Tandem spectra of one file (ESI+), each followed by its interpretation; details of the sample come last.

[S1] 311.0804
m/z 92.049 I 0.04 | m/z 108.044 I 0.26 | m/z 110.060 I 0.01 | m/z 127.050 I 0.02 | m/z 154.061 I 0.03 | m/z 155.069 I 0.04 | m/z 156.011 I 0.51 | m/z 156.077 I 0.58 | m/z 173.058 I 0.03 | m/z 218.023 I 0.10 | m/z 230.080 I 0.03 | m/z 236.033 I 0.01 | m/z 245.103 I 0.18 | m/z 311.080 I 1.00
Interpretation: Sulfadimethoxine, C12H14N4O4S, [M+H]+, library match (level 2). SMILES COc1cc(NS(=O)(=O)c2ccc(N)cc2)nc(OC)n1. Class: Benzenoids / Benzene and substituted derivatives. Eluted at 173 s.
Annotated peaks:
- 311.080: precursor
- 245.103: C12H13N4O2+ (H2O2S lost)
- 218.023: C6H8N3O4S+ from *S(=O)(=O)Nc1cc(OC)nc(OC)n1
- 156.077: C6H10N3O2+ from *Nc1cc(OC)nc(OC)n1
- 156.011: C6H6NO2S+ from *S(=O)(=O)c1ccc(N)cc1
- 154.061: C6H8N3O2+ from *Nc1cc(OC)nc(OC)n1
- 127.050: C5H7N2O2+ (C7H8N2O2S lost)
- 110.060: C6H8NO+
- 108.044: C6H6NO+
- 92.049: C6H6N+ from *c1ccc(N)cc1

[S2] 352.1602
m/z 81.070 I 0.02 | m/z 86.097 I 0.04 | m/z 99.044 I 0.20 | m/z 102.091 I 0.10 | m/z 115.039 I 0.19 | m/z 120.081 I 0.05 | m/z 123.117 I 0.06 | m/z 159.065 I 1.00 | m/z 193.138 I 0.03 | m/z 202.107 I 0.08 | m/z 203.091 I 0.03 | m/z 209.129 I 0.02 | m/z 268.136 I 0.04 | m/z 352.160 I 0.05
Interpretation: C14H26NO9+; most likely C14H22O9 as [M+NH4]+. No structure assigned. Likely class: Carboxylic acids and derivatives. Eluted at 176 s.
Structure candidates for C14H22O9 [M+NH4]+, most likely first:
- COC(=O)CCC(=O)OCCOCCOC(=O)CCC(=O)OC (in silico): 20%
- CC(=O)OC(C)C(=O)OCCOCCOC(=O)C(C)OC(C)=O: 7%
- not listed: 73%
Annotated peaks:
- 352.160: precursor
- 202.107: C9H16NO4+ (C5H10O5 lost)
- 159.065: C7H11O4+ (C7H15NO5 lost)
- 123.117: C9H15+
- 115.039: C5H7O3+
- 99.044: C5H7O2+

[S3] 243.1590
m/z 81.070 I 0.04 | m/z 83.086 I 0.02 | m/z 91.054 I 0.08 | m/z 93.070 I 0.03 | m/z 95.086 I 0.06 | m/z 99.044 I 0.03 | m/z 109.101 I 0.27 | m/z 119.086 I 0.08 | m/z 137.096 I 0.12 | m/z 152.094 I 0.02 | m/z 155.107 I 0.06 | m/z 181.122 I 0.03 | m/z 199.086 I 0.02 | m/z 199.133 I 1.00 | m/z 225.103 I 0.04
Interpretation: Composition C13H23O4+; not identified further. Eluted at 180 s.
Structure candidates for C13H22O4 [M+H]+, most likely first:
- ethenyl 8-(1,3-dioxolan-2-yl)octanoate, C=COC(=O)CCCCCCCC1OCCO1: 26%
- C=COCCOC(=O)CCCCCCCC=O (in silico): 7%
- O=C1CCCCCCC=COCCOCCO1 (in silico): 4%
- not listed: 63%
Annotated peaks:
- 199.133: C11H19O3+ (C2H4O lost)
- 155.107: C9H15O2+ (C4H8O2 lost)
- 137.096: C9H13O+ (C4H10O3 lost)
- 119.086: C9H11+ (C4H12O4 lost)
- 109.101: C8H13+ (C5H10O4 lost)
- 95.086: C7H11+ (C6H12O4 lost)
- 91.054: C7H7+ (C6H16O4 lost)

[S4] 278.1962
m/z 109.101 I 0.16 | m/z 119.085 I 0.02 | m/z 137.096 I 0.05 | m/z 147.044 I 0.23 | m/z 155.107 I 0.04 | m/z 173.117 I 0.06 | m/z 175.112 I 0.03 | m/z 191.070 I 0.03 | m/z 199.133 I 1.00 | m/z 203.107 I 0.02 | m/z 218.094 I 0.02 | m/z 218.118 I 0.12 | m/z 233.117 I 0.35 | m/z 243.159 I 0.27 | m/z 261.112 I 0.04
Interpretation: C13H28NO5+; most likely C13H24O5 as [M+NH4]+. No structure assigned. Likely class: Fatty Acyls. Eluted at 181 s.
Structure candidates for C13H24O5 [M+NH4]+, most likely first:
- O=CCCCCCCCC(=O)OCCOCCO (in silico): 13%
- not listed: 87%
Annotated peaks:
- 243.159: C13H23O4+ (H2O + NH3 lost)
- 199.133: C11H19O3+ (C2H9NO2 lost)
- 173.117: C9H17O3+ (C4H11NO2 lost)
- 137.096: C9H13O+ (C4H15NO4 lost)
- 109.101: C8H13+ (C5H15NO5 lost)

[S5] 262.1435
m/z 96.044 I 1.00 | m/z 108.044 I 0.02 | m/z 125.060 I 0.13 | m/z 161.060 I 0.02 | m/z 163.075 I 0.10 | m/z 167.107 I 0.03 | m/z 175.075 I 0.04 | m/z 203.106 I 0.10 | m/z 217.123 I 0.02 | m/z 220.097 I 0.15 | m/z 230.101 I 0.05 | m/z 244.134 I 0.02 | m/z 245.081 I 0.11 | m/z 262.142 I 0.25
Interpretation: C15H20NO3+; most likely C15H19NO3 as [M+H]+. No structure assigned. Eluted at 182 s.
Annotated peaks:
- 262.142: precursor
- 220.097: C12H14NO3+ (C3H6 lost)
- 203.106: C13H15O2+ (C2H5NO lost)
- 163.075: C10H11O2+ (C5H9NO lost)
- 125.060: C7H9O2+ (C8H11NO lost)
- 96.044: C5H6NO+ (C10H14O2 lost)

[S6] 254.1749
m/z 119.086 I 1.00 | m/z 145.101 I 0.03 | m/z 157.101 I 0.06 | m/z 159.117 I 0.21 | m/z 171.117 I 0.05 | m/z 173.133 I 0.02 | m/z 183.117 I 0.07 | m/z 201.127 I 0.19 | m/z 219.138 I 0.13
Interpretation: C14H24NO3+; most likely C14H20O3 as [M+NH4]+. No structure assigned. Eluted at 183 s.
Annotated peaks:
- 219.138: C14H19O2+ (H2O + NH3 lost)
- 201.127: C14H17O+ (2 H2O + NH3 lost)
- 183.117: C14H15+ (H9NO3 lost)
- 171.117: C13H15+ (CH9NO3 lost)
- 159.117: C12H15+ (C2H9NO3 lost)
- 157.101: C12H13+ (C2H11NO3 lost)
- 119.086: C9H11+ (C5H13NO3 lost)

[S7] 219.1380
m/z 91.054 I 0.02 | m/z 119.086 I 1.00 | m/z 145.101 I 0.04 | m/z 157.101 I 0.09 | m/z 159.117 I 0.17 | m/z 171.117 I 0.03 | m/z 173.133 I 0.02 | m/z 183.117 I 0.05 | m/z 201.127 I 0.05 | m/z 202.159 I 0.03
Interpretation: Composition C14H19O2+; not identified further. Eluted at 183 s.
Annotated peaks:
- 201.127: C14H17O+ (H2O lost)
- 183.117: C14H15+ (2 H2O lost)
- 159.117: C12H15+ (C2H4O2 lost)
- 157.101: C12H13+ (C2H6O2 lost)
- 119.086: C9H11+ (C5H8O2 lost)

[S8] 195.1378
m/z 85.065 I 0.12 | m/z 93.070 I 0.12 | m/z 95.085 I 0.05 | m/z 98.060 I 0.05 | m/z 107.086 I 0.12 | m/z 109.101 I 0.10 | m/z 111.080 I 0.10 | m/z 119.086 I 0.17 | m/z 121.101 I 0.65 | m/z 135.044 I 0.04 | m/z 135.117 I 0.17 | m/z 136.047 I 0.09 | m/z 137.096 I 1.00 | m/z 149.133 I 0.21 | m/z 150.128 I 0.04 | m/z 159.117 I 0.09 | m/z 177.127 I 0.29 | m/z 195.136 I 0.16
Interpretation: Composition C12H19O2+; not identified further. Eluted at 188 s.
Annotated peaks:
- 195.136: precursor
- 177.127: C12H17O+ (H2O lost)
- 159.117: C12H15+ (2 H2O lost)
- 149.133: C11H17+ (CH2O2 lost)
- 137.096: C9H13O+ (C3H6O lost)
- 135.117: C10H15+ (C2H4O2 lost)
- 121.101: C9H13+ (C3H6O2 lost)
- 119.086: C9H11+ (C3H8O2 lost)
- 111.080: C7H11O+ (C5H8O lost)
- 109.101: C8H13+ (C4H6O2 lost)
- 107.086: C8H11+ (C4H8O2 lost)
- 95.085: C7H11+ (C5H8O2 lost)
- 93.070: C7H9+ (C5H10O2 lost)
- 85.065: C5H9O+ (C7H10O lost)

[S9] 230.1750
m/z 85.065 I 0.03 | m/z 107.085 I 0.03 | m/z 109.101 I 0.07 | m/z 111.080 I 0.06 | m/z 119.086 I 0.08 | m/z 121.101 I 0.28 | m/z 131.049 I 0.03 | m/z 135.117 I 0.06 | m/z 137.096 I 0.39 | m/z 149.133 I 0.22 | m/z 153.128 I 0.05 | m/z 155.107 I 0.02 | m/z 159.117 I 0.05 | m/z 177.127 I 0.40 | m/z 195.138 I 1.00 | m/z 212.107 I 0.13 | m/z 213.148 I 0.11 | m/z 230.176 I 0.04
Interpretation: C12H24NO3+; most likely C12H20O3 as [M+NH4]+. No structure assigned. Likely class: Lactones. Eluted at 188 s.
Annotated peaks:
- 230.176: precursor
- 213.148: C12H21O3+ (NH3 lost)
- 195.138: C12H19O2+ (H2O + NH3 lost)
- 177.127: C12H17O+ (2 H2O + NH3 lost)
- 159.117: C12H15+ (H9NO3 lost)
- 153.128: C10H17O+ (C2H7NO2 lost)
- 149.133: C11H17+ (CH7NO3 lost)
- 137.096: C9H13O+ (C3H11NO2 lost)
- 135.117: C10H15+ (C2H9NO3 lost)
- 121.101: C9H13+ (C3H11NO3 lost)
- 119.086: C9H11+ (C3H13NO3 lost)
- 111.080: C7H11O+ (C5H13NO2 lost)
- 109.101: C8H13+ (C4H11NO3 lost)

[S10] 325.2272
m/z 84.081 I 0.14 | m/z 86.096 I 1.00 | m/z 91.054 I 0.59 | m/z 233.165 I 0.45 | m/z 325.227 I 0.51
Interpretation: [M]+ of Denatonium (C21H29N2O); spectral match. CC[N+](CC)(CC(=O)Nc1c(C)cccc1C)Cc1ccccc1. Belongs to Organic acids and derivatives / Carboxylic acids and derivatives. Eluted at 189 s.
Annotated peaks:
- 325.227: precursor
- 233.165: C14H21N2O+ (C7H8 lost)
- 91.054: C7H7+ benzyl/tropylium
- 86.096: C5H12N+
- 84.081: C5H10N+

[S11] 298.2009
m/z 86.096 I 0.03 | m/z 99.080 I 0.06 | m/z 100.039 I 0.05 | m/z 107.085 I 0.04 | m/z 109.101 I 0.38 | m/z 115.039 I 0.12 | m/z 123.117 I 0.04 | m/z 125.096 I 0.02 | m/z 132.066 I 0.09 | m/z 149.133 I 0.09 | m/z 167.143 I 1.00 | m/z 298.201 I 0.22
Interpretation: Tentative composition C16H28NO4+. Eluted at 189 s.
Annotated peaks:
- 298.201: precursor
- 167.143: C11H19O+ (C5H9NO3 lost)
- 149.133: C11H17+ (C5H11NO4 lost)
- 132.066: C5H10NO3+ (C11H18O lost)
- 115.039: C5H7O3+ (C11H21NO lost)
- 109.101: C8H13+ (C8H15NO4 lost)
- 107.085: C8H11+ (C8H17NO4 lost)
- 100.039: C4H6NO2+ (C12H22O2 lost)
- 99.080: C6H11O+ (C10H17NO3 lost)

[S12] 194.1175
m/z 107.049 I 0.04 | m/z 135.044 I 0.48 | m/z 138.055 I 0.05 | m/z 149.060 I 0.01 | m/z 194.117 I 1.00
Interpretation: Composition C11H16NO2+; not identified further. Eluted at 191 s.
Structure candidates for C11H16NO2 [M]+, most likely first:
- (4-carboxyphenyl)methyl-trimethylazanium, C[N+](C)(C)Cc1ccc(C(=O)O)cc1: 15%
- C[N+](C)(C)CC(=O)c1ccc(O)cc1 (in silico): 7%
- not listed: 78%
Annotated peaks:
- 194.117: precursor
- 138.055: C7H8NO2+ (C4H8 lost)
- 135.044: C8H7O2+ (C3H9N lost)
- 107.049: C7H7O+ (C4H9NO lost)

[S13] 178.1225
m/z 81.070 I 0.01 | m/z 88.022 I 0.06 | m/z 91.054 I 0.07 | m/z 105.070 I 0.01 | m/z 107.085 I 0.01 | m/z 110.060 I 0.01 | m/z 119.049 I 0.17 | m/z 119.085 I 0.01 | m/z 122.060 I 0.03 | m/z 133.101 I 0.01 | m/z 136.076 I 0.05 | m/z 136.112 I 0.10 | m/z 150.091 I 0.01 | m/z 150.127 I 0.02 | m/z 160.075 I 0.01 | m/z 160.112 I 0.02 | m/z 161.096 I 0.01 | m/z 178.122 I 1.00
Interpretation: C11H16NO+; most likely C11H15NO as [M+H]+. No structure assigned. Eluted at 195 s.
Annotated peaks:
- 178.122: precursor
- 161.096: C11H13O+ (NH3 lost)
- 160.112: C11H14N+ (H2O lost)
- 150.127: C10H16N+ (CO lost)
- 150.091: C9H12NO+ (C2H4 lost)
- 136.112: C9H14N+ (C2H2O lost)
- 136.076: C8H10NO+ (C3H6 lost)
- 133.101: C10H13+ (CH3NO lost)
- 122.060: C7H8NO+ (C4H8 lost)
- 119.085: C9H11+ (C2H5NO lost)
- 119.049: C8H7O+ (C3H9N lost)
- 110.060: C6H8NO+ (C5H8 lost)
- 107.085: C8H11+ (C3H5NO lost)
- 105.070: C8H9+ (C3H7NO lost)
- 91.054: C7H7+ (C4H9NO lost)
- 81.070: C6H9+ (C5H7NO lost)

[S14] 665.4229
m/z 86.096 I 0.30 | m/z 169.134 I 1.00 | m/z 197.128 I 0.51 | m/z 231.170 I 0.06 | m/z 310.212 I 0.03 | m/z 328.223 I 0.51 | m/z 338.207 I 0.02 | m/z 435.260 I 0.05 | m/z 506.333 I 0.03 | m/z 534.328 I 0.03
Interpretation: C33H57N6O8+; most likely C33H56N6O8 as [M+H]+. No structure assigned. Likely class: Polypeptides. Eluted at 200 s.
Annotated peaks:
- 435.260: C22H35N4O5+
- 328.223: C16H30N3O4+
- 231.170: C11H23N2O3+
- 197.128: C10H17N2O2+
- 169.134: C9H17N2O+
- 86.096: C5H12N+

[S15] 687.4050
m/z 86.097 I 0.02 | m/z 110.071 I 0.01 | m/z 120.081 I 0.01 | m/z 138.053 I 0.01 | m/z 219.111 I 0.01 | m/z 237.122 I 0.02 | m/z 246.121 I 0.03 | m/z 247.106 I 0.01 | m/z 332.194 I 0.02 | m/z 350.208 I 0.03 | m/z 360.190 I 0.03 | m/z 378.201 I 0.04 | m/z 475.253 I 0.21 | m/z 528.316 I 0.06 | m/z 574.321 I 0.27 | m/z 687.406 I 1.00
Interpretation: C33H56N6NaO8+; most likely C33H56N6O8 as [M+Na]+. No structure assigned. Likely class: Polypeptides. Eluted at 200 s.
Annotated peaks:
- 687.406: precursor
- 574.321: C27H45N5NaO7+ (C6H11NO lost)
- 246.121: C11H17N3NaO2+
- 86.097: C5H12N+

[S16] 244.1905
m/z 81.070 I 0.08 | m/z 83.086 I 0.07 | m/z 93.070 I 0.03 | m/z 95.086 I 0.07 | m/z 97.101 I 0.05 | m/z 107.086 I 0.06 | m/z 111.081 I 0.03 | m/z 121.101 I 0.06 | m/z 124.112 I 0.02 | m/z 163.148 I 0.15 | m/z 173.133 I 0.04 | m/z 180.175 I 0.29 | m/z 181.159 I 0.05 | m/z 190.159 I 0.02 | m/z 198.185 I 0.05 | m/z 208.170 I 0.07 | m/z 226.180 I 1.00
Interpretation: C13H26NO3+; most likely C13H25NO3 as [M+H]+. No structure assigned. Likely class: Fatty Acyls. Eluted at 204 s.
Structure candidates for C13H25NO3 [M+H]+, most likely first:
- 13-amino-13-oxotridecanoic acid, NC(=O)CCCCCCCCCCCC(=O)O (in silico): 21%
- not listed: 79%
Annotated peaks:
- 226.180: C13H24NO2+ (H2O lost)
- 208.170: C13H22NO+ (2 H2O lost)
- 198.185: C12H24NO+ (CH2O2 lost)
- 181.159: C12H21O+ (CH5NO2 lost)
- 180.175: C12H22N+ (CH2O2 + H2O lost)
- 173.133: C13H17+ (H9NO3 lost)
- 163.148: C12H19+ (CH7NO3 lost)
- 121.101: C9H13+ (C4H13NO3 lost)
- 107.086: C8H11+ (C5H15NO3 lost)
- 97.101: C7H13+ (C6H13NO3 lost)
- 95.086: C7H11+ (C6H15NO3 lost)
- 83.086: C6H11+ (C7H15NO3 lost)
- 81.070: C6H9+ (C7H17NO3 lost)

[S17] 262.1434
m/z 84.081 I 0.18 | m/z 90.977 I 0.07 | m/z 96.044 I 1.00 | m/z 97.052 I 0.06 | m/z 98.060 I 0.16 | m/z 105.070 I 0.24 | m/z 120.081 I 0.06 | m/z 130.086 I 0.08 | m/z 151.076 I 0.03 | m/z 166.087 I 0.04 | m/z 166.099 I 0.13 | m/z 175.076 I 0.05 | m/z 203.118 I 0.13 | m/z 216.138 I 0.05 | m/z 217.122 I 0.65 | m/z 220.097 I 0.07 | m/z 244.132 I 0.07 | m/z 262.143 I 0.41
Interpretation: C15H20NO3+; most likely C15H19NO3 as [M+H]+. No structure assigned. Likely class: Carboxylic acids and derivatives. Eluted at 204 s.
Structure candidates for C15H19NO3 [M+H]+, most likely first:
- 1-(3-phenylpropanoylamino)cyclopentane-1-carboxylic acid, O=C(CCc1ccccc1)NC1(C(=O)O)CCCC1: 44%
- 2-(3-phenylpropanoylamino)hex-5-enoic acid, C=CCCC(NC(=O)CCc1ccccc1)C(=O)O: 6%
- not listed: 50%
Annotated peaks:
- 262.143: precursor
- 244.132: C15H18NO2+ (H2O lost)
- 220.097: C12H14NO3+ (C3H6 lost)
- 217.122: C14H17O2+ (CH3NO lost)
- 216.138: C14H18NO+ (CH2O2 lost)
- 175.076: C11H11O2+ (C4H9NO lost)
- 166.099: C10H14O2+•
- 130.086: C6H12NO2+ (C9H8O lost)
- 120.081: C8H10N+ (C7H10O3 lost)
- 105.070: C8H9+ (C7H11NO3 lost)
- 98.060: C5H8NO+ (C10H12O2 lost)
- 96.044: C5H6NO+ (C10H14O2 lost)
- 84.081: C5H10N+ (C10H10O3 lost)

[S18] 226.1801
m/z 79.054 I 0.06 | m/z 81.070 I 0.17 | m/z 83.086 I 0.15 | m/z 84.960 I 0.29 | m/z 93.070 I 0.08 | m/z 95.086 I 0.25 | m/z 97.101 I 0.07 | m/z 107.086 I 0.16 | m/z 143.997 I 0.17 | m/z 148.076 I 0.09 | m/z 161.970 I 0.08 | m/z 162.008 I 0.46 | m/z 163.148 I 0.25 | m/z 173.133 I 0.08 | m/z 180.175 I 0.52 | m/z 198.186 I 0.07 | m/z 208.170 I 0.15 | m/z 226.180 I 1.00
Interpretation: Composition C13H24NO2+; not identified further. Eluted at 206 s.
Annotated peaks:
- 226.180: precursor
- 208.170: C13H22NO+ (H2O lost)
- 180.175: C12H22N+ (CH2O2 lost)
- 173.133: C13H17+ (2 H2O + NH3 lost)
- 163.148: C12H19+ (CH5NO2 lost)
- 107.086: C8H11+ (C5H13NO2 lost)
- 97.101: C7H13+ (C6H11NO2 lost)
- 95.086: C7H11+ (C6H13NO2 lost)
- 93.070: C7H9+ (C6H15NO2 lost)
- 83.086: C6H11+ (C7H13NO2 lost)
- 81.070: C6H9+ (C7H15NO2 lost)
- 79.054: C6H7+ (C7H17NO2 lost)

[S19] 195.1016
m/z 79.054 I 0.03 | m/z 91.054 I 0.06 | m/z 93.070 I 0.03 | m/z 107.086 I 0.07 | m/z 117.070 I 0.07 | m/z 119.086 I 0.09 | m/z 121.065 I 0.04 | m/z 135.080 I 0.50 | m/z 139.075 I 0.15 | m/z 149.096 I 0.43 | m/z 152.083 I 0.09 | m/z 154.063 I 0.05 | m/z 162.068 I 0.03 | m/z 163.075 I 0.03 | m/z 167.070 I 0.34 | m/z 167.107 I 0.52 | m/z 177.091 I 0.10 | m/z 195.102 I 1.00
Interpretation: C11H15O3+; most likely C11H14O3 as [M+H]+. No structure assigned. Eluted at 208 s.
Annotated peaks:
- 195.102: precursor
- 177.091: C11H13O2+ (H2O lost)
- 167.107: C10H15O2+ (CO lost)
- 167.070: C9H11O3+ (C2H4 lost)
- 163.075: C10H11O2+ (CH4O lost)
- 152.083: C9H12O2+•
- 149.096: C10H13O+ (CH2O2 lost)
- 139.075: C8H11O2+ (C3H4O lost)
- 135.080: C9H11O+ (C2H4O2 lost)
- 121.065: C8H9O+ (C3H6O2 lost)
- 119.086: C9H11+ (C2H4O3 lost)
- 117.070: C9H9+ (C2H6O3 lost)
- 107.086: C8H11+ (C3H4O3 lost)
- 93.070: C7H9+ (C4H6O3 lost)
- 91.054: C7H7+ (C4H8O3 lost)
- 79.054: C6H7+ (C5H8O3 lost)

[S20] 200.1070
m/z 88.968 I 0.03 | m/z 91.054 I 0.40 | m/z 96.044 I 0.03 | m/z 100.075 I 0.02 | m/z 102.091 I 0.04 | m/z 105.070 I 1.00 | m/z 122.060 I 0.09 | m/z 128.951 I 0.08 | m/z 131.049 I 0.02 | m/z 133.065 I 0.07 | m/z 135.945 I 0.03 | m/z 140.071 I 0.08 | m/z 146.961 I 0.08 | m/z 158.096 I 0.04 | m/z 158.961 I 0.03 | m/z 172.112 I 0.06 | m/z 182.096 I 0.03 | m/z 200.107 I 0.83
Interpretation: Composition C13H14NO+; not identified further. Eluted at 211 s.
Annotated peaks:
- 200.107: precursor
- 172.112: C12H14N+ (CO lost)
- 133.065: C9H9O+ (C4H5N lost)
- 122.060: C7H8NO+ (C6H6 lost)
- 105.070: C8H9+ (C5H5NO lost)
- 91.054: C7H7+ (C6H7NO lost)

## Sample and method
Source: Homo sapiens
Acquired on: Q Exactive
Clinical group: no disease reported
Material: tooth powder
Extract: methanol-water (1:1)
Method: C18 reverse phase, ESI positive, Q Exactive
Project: phase2 1000 teeth
Accession: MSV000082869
